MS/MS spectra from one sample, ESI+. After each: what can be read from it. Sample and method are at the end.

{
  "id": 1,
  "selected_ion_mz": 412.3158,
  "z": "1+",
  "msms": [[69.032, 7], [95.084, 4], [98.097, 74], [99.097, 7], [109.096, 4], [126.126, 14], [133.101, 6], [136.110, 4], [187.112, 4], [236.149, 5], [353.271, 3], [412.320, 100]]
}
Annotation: The ion is C27H42NO2+. RT 1.6 min.
Fragment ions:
95.084: C7H11+
98.097: C6H12N+
126.126: C8H16N+
133.101: C10H13+
136.110: C9H14N+
187.112: C13H15O+
412.320: C27H42NO2+ (precursor)

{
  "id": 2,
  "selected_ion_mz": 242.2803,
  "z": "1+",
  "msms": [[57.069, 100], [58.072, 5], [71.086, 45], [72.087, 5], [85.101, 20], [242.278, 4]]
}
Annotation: The ion is C16H36N+. Class: Organonitrogen compounds. RT 2.6 min.
Fragment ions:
57.069: C4H9+
71.086: C5H11+
85.101: C6H13+

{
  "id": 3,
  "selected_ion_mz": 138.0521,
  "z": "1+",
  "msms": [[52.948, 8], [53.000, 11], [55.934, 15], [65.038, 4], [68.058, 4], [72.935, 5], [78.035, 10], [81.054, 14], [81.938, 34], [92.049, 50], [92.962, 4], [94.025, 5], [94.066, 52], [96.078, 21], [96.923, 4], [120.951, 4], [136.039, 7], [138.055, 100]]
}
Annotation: The ion is C7H8NO2+. RT 0.1 min.
Fragment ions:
65.038: C5H5+ (C2H3NO2 lost)
78.035: C5H4N+ (C2H4O2 lost)
92.049: C6H6N+ (CH2O2 lost)
94.066: C6H8N+ (CO2 lost)
138.055: C7H8NO2+ (precursor)

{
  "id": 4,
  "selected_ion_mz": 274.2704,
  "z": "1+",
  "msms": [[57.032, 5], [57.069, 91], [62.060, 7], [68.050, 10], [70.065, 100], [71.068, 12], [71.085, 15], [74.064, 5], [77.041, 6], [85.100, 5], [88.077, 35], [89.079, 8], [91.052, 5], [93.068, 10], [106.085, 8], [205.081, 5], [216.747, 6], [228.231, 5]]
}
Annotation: The ion is C16H36NO2+. RT 1.9 min.
Fragment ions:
57.032: C3H5O+
57.069: C4H9+
71.085: C5H11+
85.100: C6H13+
228.231: C14H30NO+ (C2H6O lost)

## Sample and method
Species: Antarctic bacteria
Instrument: Agilent QTOF
Preparation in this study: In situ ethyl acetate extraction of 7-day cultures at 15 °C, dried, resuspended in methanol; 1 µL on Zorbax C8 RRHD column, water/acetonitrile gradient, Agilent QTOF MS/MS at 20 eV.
Treatment: sodium nitroprusside (SNP)
Medium: SCA
Study: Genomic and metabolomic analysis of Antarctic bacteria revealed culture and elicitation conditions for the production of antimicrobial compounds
